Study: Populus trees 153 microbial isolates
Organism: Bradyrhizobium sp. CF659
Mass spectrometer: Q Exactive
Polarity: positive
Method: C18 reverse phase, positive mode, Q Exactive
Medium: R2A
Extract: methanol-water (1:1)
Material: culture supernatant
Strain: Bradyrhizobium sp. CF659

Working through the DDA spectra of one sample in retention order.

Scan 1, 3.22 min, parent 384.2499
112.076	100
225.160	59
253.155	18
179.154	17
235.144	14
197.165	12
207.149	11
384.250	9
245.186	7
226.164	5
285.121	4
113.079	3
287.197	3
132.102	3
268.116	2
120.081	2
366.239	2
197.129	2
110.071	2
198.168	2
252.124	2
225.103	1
Ion C19H34N3O5+, likely [M+H]+ of C19H33N3O5; structure open.
Annotated peaks: 112.076 = C6H10NO+; 179.154 = C11H19N2+; 197.165 = C11H21N2O+ (C8H13NO4 lost); 207.149 = C12H19N2O+ (C7H15NO4 lost); 225.160 = C12H21N2O2+ (C7H13NO3 lost); 235.144 = C13H19N2O2+ (C6H15NO3 lost); 245.186 = C12H25N2O3+ (C7H9NO2 lost); 253.155 = C13H21N2O3+ (C6H13NO2 lost); 384.250 = precursor

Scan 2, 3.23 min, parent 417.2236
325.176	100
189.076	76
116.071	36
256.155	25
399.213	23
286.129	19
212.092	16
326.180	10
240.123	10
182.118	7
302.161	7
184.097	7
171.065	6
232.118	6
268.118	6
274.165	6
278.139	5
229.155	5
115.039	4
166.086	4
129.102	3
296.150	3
Ion C19H33N2O8+, likely [M+H]+ of C19H32N2O8; structure open.
Annotated peaks: 115.039 = C5H7O3+; 116.071 = C5H10NO2+; 166.086 = C9H12NO2+; 171.065 = C8H11O4+; 182.118 = C10H16NO2+; 184.097 = C9H14NO3+; 189.076 = C8H13O5+; 212.092 = C10H14NO4+; 229.155 = C11H21N2O3+ (C8H12O5 lost); 232.118 = C10H18NO5+ (C9H15NO3 lost); 240.123 = C12H18NO4+ (C7H15NO4 lost); 256.155 = C13H22NO4+ (C6H11NO4 lost); 268.118 = C13H18NO5+ (C6H15NO3 lost); 274.165 = C13H24NO5+ (C6H9NO3 lost); 286.129 = C13H20NO6+ (C6H13NO2 lost); 302.161 = C14H24NO6+ (C5H9NO2 lost); 325.176 = C16H25N2O5+ (C3H8O3 lost); 399.213 = C19H31N2O7+ (H2O lost)

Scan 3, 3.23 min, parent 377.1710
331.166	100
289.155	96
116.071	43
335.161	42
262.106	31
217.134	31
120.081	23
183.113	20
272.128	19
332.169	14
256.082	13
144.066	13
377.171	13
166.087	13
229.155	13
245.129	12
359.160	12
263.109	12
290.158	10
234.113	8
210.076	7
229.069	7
Ion C19H25N2O6+, likely [M+H]+ of C19H24N2O6; structure open.
Annotated peaks: 116.071 = C5H10NO2+; 120.081 = C8H10N+; 144.066 = C6H10NO3+; 166.087 = C9H12NO2+; 183.113 = C9H15N2O2+ (C10H10O4 lost); 210.076 = C10H12NO4+ (C9H13NO2 lost); 217.134 = C13H17N2O+ (C6H8O5 lost); 229.155 = C11H21N2O3+ (C8H4O3 lost); 234.113 = C13H16NO3+ (C6H9NO3 lost); 245.129 = C14H17N2O2+ (C5H8O4 lost); 256.082 = C11H14NO6+ (C8H11N lost); 272.128 = C16H18NO3+ (C3H7NO3 lost); 289.155 = C16H21N2O3+ (C3H4O3 lost); 331.166 = C18H23N2O4+ (CH2O2 lost); 335.161 = C17H23N2O5+ (C2H2O lost); 359.160 = C19H23N2O5+ (H2O lost); 377.171 = precursor

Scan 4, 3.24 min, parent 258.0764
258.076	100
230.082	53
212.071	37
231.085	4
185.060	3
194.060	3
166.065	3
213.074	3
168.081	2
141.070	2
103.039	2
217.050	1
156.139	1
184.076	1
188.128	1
Ion C14H12NO4+, likely [M+H]+ of C14H11NO4; structure open.
Annotated peaks: 141.070 = C11H9+ (C3H3NO4 lost); 166.065 = C12H8N+ (C2H4O4 lost); 168.081 = C12H10N+ (C2H2O4 lost); 185.060 = C12H9O2+ (C2H3NO2 lost); 194.060 = C13H8NO+ (CH2O2 + H2O lost); 212.071 = C13H10NO2+ (CH2O2 lost); 230.082 = C13H12NO3+ (CO lost); 258.076 = precursor

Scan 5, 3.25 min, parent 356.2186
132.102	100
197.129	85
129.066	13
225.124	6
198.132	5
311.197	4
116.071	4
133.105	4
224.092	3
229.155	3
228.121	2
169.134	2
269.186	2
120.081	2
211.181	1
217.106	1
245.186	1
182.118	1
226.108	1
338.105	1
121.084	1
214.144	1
Ion C17H30N3O5+, likely [M+H]+ of C17H29N3O5; structure open.
Annotated peaks: 116.071 = C5H10NO2+; 129.066 = C5H9N2O2+; 132.102 = C6H14NO2+; 197.129 = C10H17N2O2+ (C7H13NO3 lost); 225.124 = C11H17N2O3+ (C6H13NO2 lost); 311.197 = C16H27N2O4+ (CH3NO lost)

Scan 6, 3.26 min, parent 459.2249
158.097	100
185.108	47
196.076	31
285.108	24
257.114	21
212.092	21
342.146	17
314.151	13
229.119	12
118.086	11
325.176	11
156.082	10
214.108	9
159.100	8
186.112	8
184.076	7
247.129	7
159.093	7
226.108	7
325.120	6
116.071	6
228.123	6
Ion C23H31N4O6+, likely [M+H]+ of C23H30N4O6; structure open.
Annotated peaks: 116.071 = C5H10NO2+; 118.086 = C5H12NO2+; 158.097 = C11H12N+; 184.076 = C12H10NO+; 185.108 = C12H13N2+; 196.076 = C13H10NO+; 212.092 = C10H14NO4+; 214.108 = C10H16NO4+; 226.108 = C11H16NO4+; 228.123 = C11H18NO4+; 229.119 = C10H17N2O4+; 247.129 = C10H19N2O5+; 257.114 = C11H17N2O5+; 285.108 = C12H17N2O6+ (C11H14N2 lost); 314.151 = C17H20N3O3+ (C6H11NO3 lost); 325.120 = C18H17N2O4+ (C5H14N2O2 lost); 325.176 = C16H25N2O5+ (C7H6N2O lost); 342.146 = C18H20N3O4+ (C5H11NO2 lost)

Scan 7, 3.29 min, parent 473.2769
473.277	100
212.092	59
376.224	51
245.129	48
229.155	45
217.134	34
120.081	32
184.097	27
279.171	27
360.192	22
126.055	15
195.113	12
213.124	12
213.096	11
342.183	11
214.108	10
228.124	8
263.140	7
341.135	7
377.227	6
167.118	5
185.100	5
Ion C25H37N4O5+, likely [M+H]+ of C25H36N4O5; structure open. Likely class: Polypeptides.
Annotated peaks: 120.081 = C8H10N+; 126.055 = C6H8NO2+; 167.118 = C9H15N2O+; 184.097 = C9H14NO3+; 195.113 = C10H15N2O2+; 212.092 = C10H14NO4+; 213.124 = C10H17N2O3+; 214.108 = C10H16NO4+; 217.134 = C13H17N2O+; 228.124 = C11H18NO4+; 229.155 = C11H21N2O3+; 245.129 = C14H17N2O2+; 263.140 = C14H19N2O3+; 279.171 = C15H23N2O3+ (C10H14N2O2 lost); 342.183 = C19H24N3O3+ (C6H13NO2 lost); 360.192 = C19H26N3O4+ (C6H11NO lost); 376.224 = C20H30N3O4+ (C5H7NO lost); 473.277 = precursor
Structure candidates for C25H36N4O5 [M+H]+, most likely first: CCC(C)C(NC(=O)C(Cc1ccccc1)NC(=O)C1CCCN1C(=O)C1CCCN1)C(=O)O (in silico), p=0.06; CC(C)CC(NC(=O)C(Cc1ccccc1)NC(=O)C1CCCN1C(=O)C1CCCN1)C(=O)O (in silico), p=0.05; none of these, p=0.89

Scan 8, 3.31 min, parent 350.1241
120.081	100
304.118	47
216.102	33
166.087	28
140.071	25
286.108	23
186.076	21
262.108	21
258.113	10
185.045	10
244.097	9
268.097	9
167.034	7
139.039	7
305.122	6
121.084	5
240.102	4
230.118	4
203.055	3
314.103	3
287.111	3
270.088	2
Ion C17H20NO7+, likely [M+H]+ of C17H19NO7; structure open.
Annotated peaks: 120.081 = C8H10N+; 139.039 = C7H7O3+; 140.071 = C7H10NO2+; 166.087 = C9H12NO2+ (C8H8O5 lost); 167.034 = C8H7O4+ (C9H13NO3 lost); 185.045 = C8H9O5+ (C9H11NO2 lost); 186.076 = C8H12NO4+ (C9H8O3 lost); 216.102 = C13H14NO2+ (C4H6O5 lost); 230.118 = C14H16NO2+ (C3H4O5 lost); 240.102 = C15H14NO2+ (C2H6O5 lost); 244.097 = C14H14NO3+ (C3H6O4 lost); 258.113 = C15H16NO3+ (C2H4O4 lost); 262.108 = C14H16NO4+ (C3H4O3 lost); 268.097 = C16H14NO3+ (CH6O4 lost); 286.108 = C16H16NO4+ (CH2O2 + H2O lost); 304.118 = C16H18NO5+ (CH2O2 lost)

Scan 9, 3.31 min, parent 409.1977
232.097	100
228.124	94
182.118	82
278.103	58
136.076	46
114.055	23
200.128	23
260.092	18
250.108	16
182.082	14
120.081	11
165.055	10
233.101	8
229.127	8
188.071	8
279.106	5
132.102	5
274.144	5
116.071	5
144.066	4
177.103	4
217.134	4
Ion C20H29N2O7+, likely [M+H]+ of C20H28N2O7; structure open.
Annotated peaks: 114.055 = C5H8NO2+; 116.071 = C5H10NO2+; 120.081 = C8H10N+; 132.102 = C6H14NO2+; 136.076 = C8H10NO+; 144.066 = C6H10NO3+; 165.055 = C9H9O3+; 177.103 = C10H13N2O+; 182.082 = C9H12NO3+; 182.118 = C10H16NO2+; 188.071 = C11H10NO2+; 200.128 = C10H18NO3+; 228.124 = C11H18NO4+ (C9H11NO3 lost); 232.097 = C13H14NO3+ (C7H15NO4 lost); 250.108 = C13H16NO4+ (C7H13NO3 lost); 260.092 = C14H14NO4+ (C6H15NO3 lost); 274.144 = C16H20NO3+ (C4H9NO4 lost); 278.103 = C14H16NO5+ (C6H13NO2 lost)

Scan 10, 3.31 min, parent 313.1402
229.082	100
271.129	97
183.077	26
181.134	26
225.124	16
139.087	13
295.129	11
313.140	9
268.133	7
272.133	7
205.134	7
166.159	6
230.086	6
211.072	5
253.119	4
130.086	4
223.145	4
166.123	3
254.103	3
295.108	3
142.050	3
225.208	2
Formula C14H20N2O6 ([M+H]+), rings plus double bonds: 6. No structure assigned.
Annotated peaks: 139.087 = C7H11N2O+ (C7H10O5 lost); 166.159 = C11H20N+ (C3HNO6 lost); 181.134 = C10H17N2O+ (C4H4O5 lost); 183.077 = C8H11N2O3+ (C6H10O3 lost); 205.134 = C12H17N2O+ (C2H4O5 lost); 211.072 = C9H11N2O4+ (C5H10O2 lost); 225.124 = C11H17N2O3+ (C3H4O3 lost); 229.082 = C9H13N2O5+ (C5H8O lost); 253.119 = C12H17N2O4+ (C2H4O2 lost); 271.129 = C12H19N2O5+ (C2H2O lost); 295.129 = C14H19N2O5+ (H2O lost); 313.140 = precursor

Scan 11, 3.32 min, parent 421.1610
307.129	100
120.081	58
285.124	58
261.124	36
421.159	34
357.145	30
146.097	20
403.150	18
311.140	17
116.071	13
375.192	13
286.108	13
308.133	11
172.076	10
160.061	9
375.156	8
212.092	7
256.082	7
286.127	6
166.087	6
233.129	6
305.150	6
Ion C20H25N2O8+, likely [M+H]+ of C20H24N2O8; structure open.
Annotated peaks: 116.071 = C5H10NO2+; 120.081 = C8H10N+; 146.097 = C10H12N+; 160.061 = C6H10NO4+; 166.087 = C9H12NO2+; 172.076 = C11H10NO+; 212.092 = C10H14NO4+; 233.129 = C13H17N2O2+ (C7H8O6 lost); 256.082 = C11H14NO6+ (C9H11NO2 lost); 261.124 = C14H17N2O3+ (C6H8O5 lost); 285.124 = C16H17N2O3+ (C4H8O5 lost); 286.108 = C16H16NO4+ (C4H9NO4 lost); 305.150 = C16H21N2O4+ (C4H4O4 lost); 307.129 = C15H19N2O5+ (C5H6O3 lost); 311.140 = C18H19N2O3+ (C2H6O5 lost); 357.145 = C19H21N2O5+ (CH2O2 + H2O lost); 375.156 = C19H23N2O6+ (CH2O2 lost); 403.150 = C20H23N2O7+ (H2O lost); 421.159 = precursor

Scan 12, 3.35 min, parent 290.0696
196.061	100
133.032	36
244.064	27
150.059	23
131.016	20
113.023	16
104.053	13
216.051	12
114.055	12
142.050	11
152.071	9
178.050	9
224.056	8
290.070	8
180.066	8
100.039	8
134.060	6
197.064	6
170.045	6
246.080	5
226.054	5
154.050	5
Ion formula C11H16NO6S+; adduct and structure open. Likely class: Carboxylic acids and derivatives.
Annotated peaks: 100.039 = C4H6NO2+ (C7H10O4S lost); 104.053 = C4H10NS+ (C7H6O6 lost); 113.023 = C5H5O3+ (C6H11NO3S lost); 114.055 = C5H8NO2+ (C6H8O4S lost); 131.016 = C5H7O2S+ (C6H9NO4 lost); 133.032 = C5H9O2S+ (C6H7NO4 lost); 134.060 = C8H8NO+ (C3H8O5S lost); 142.050 = C6H8NO3+ (C5H8O3S lost); 150.059 = C5H12NO2S+ (C6H4O4 lost); 152.071 = C8H10NO2+ (C3H6O4S lost); 154.050 = C7H8NO3+ (C4H8O3S lost); 170.045 = C7H8NO4+ (C4H8O2S lost); 178.050 = C9H8NO3+ (C2H8O3S lost); 180.066 = C9H10NO3+ (C2H6O3S lost); 196.061 = C9H10NO4+ (C2H6O2S lost); 216.051 = C8H10NO6+ (C3H6S lost); 224.056 = C10H10NO5+ (CH6OS lost); 226.054 = C10H12NO3S+ (CH2O2 + H2O lost); 244.064 = C10H14NO4S+ (CH2O2 lost); 246.080 = C10H16NO4S+ (CO2 lost); 290.070 = precursor

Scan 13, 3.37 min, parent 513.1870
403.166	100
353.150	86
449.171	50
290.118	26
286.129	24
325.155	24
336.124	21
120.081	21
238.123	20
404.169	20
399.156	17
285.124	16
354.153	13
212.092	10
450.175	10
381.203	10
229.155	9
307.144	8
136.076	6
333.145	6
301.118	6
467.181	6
Ion C26H29N2O9+, likely [M+H]+ of C26H28N2O9; structure open. Likely class: Carboxylic acids and derivatives.
Annotated peaks: 120.081 = C8H10N+; 136.076 = C8H10NO+; 212.092 = C10H14NO4+; 229.155 = C11H21N2O3+; 238.123 = C16H16NO+; 285.124 = C16H17N2O3+; 286.129 = C13H20NO6+; 290.118 = C19H16NO2+; 301.118 = C16H17N2O4+; 307.144 = C19H19N2O2+; 325.155 = C19H21N2O3+ (C7H8O6 lost); 333.145 = C17H21N2O5+ (C9H8O4 lost); 336.124 = C20H18NO4+ (C6H11NO5 lost); 353.150 = C20H21N2O4+ (C6H8O5 lost); 399.156 = C21H23N2O6+ (C5H6O3 lost); 403.166 = C24H23N2O4+ (C2H6O5 lost); 449.171 = C25H25N2O6+ (CH2O2 + H2O lost); 467.181 = C25H27N2O7+ (CH2O2 lost)

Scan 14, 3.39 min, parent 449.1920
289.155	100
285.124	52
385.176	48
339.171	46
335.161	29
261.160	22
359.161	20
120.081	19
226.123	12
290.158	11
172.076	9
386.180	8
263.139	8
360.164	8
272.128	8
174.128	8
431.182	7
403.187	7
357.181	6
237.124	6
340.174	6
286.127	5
Ion C22H29N2O8+, likely [M+H]+ of C22H28N2O8; structure open.
Annotated peaks: 120.081 = C8H10N+; 172.076 = C11H10NO+; 174.128 = C12H16N+; 226.123 = C15H16NO+; 237.124 = C12H17N2O3+; 261.160 = C15H21N2O2+ (C7H8O6 lost); 263.139 = C14H19N2O3+ (C8H10O5 lost); 272.128 = C16H18NO3+ (C6H11NO5 lost); 285.124 = C16H17N2O3+ (C6H12O5 lost); 289.155 = C16H21N2O3+ (C6H8O5 lost); 335.161 = C17H23N2O5+ (C5H6O3 lost); 339.171 = C20H23N2O3+ (C2H6O5 lost); 357.181 = C20H25N2O4+ (C2H4O4 lost); 359.161 = C19H23N2O5+ (C3H6O3 lost); 385.176 = C21H25N2O5+ (CH2O2 + H2O lost); 403.187 = C21H27N2O6+ (CH2O2 lost); 431.182 = C22H27N2O7+ (H2O lost)

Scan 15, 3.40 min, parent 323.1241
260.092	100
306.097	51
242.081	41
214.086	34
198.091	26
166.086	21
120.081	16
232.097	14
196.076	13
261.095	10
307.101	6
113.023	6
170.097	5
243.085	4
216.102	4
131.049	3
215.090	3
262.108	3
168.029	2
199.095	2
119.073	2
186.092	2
Ion formula C15H19N2O6+; adduct and structure open.
Annotated peaks: 113.023 = C5H5O3+; 120.081 = C8H10N+; 166.086 = C9H12NO2+ (C6H7NO4 lost); 170.097 = C12H12N+ (C3H7NO6 lost); 196.076 = C13H10NO+ (C2H9NO5 lost); 198.091 = C13H12NO+ (C2H7NO5 lost); 214.086 = C13H12NO2+ (C2H7NO4 lost); 232.097 = C13H14NO3+ (C2H5NO3 lost); 242.081 = C14H12NO3+ (CH7NO3 lost); 260.092 = C14H14NO4+ (CH5NO2 lost); 306.097 = C15H16NO6+ (NH3 lost)

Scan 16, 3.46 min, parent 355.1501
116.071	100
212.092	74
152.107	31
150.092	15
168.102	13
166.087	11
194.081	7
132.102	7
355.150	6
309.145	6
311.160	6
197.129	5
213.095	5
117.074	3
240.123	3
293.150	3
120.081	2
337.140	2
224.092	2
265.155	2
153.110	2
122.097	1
Ion C16H23N2O7+, likely [M+H]+ of C16H22N2O7; structure open.
Annotated peaks: 116.071 = C5H10NO2+; 132.102 = C6H14NO2+; 150.092 = C9H12NO+; 152.107 = C9H14NO+; 166.087 = C9H12NO2+ (C7H11NO5 lost); 168.102 = C9H14NO2+ (C7H9NO5 lost); 194.081 = C10H12NO3+ (C6H11NO4 lost); 197.129 = C10H17N2O2+ (C6H6O5 lost); 212.092 = C10H14NO4+ (C6H9NO3 lost); 309.145 = C15H21N2O5+ (CH2O2 lost); 311.160 = C15H23N2O5+ (CO2 lost); 355.150 = precursor

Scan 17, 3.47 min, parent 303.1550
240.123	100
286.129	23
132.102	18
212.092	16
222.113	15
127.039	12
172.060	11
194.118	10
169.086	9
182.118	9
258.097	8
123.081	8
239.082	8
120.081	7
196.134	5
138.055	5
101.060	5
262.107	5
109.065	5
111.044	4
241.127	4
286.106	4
Ion C13H23N2O6+, likely [M+NH4]+ of C13H19NO6; structure open.
Annotated peaks: 101.060 = C5H9O2+; 109.065 = C7H9O+ (C6H14N2O5 lost); 111.044 = C6H7O2+ (C7H16N2O4 lost); 120.081 = C8H10N+ (C5H13NO6 lost); 123.081 = C8H11O+ (C5H12N2O5 lost); 127.039 = C6H7O3+ (C7H16N2O3 lost); 132.102 = C6H14NO2+ (C7H9NO4 lost); 138.055 = C7H8NO2+ (C6H15NO4 lost); 169.086 = C9H13O3+ (C4H10N2O3 lost); 172.060 = C7H10NO4+ (C6H13NO2 lost); 182.118 = C10H16NO2+ (C3H7NO4 lost); 194.118 = C11H16NO2+ (C2H7NO4 lost); 196.134 = C11H18NO2+ (C2H5NO4 lost); 212.092 = C10H14NO4+ (C3H9NO2 lost); 222.113 = C12H16NO3+ (CH7NO3 lost); 240.123 = C12H18NO4+ (CH5NO2 lost); 258.097 = C11H16NO6+ (C2H7N lost); 286.129 = C13H20NO6+ (NH3 lost)

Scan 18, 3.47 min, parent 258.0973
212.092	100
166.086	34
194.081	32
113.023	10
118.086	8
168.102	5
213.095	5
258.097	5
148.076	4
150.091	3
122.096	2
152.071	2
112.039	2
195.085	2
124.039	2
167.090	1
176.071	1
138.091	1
Ion formula C11H16NO6+; adduct and structure open. Likely class: Carboxylic acids and derivatives.
Annotated peaks: 113.023 = C5H5O3+ (C6H11NO3 lost); 118.086 = C5H12NO2+ (C6H4O4 lost); 166.086 = C9H12NO2+ (C2H4O4 lost); 168.102 = C9H14NO2+ (C2H2O4 lost); 194.081 = C10H12NO3+ (CH2O2 + H2O lost); 212.092 = C10H14NO4+ (CH2O2 lost); 258.097 = precursor

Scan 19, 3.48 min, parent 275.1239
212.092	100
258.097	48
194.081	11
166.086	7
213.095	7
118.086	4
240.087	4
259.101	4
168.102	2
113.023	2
Ion C11H19N2O6+, likely [M+NH4]+ of C11H15NO6; structure open.
Annotated peaks: 118.086 = C5H12NO2+ (C6H7NO4 lost); 166.086 = C9H12NO2+ (C2H7NO4 lost); 194.081 = C10H12NO3+ (CH7NO3 lost); 212.092 = C10H14NO4+ (CH5NO2 lost); 258.097 = C11H16NO6+ (NH3 lost)
Structure candidates for C11H15NO6 [M+NH4]+, most likely first: CC(C)C(NC(=O)C(O)=CC=CC(=O)O)C(=O)O (in silico), p=0.12; none of these, p=0.88

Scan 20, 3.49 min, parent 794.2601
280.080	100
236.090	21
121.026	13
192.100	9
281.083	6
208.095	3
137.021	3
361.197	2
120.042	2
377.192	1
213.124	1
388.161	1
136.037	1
No confident match or formula.
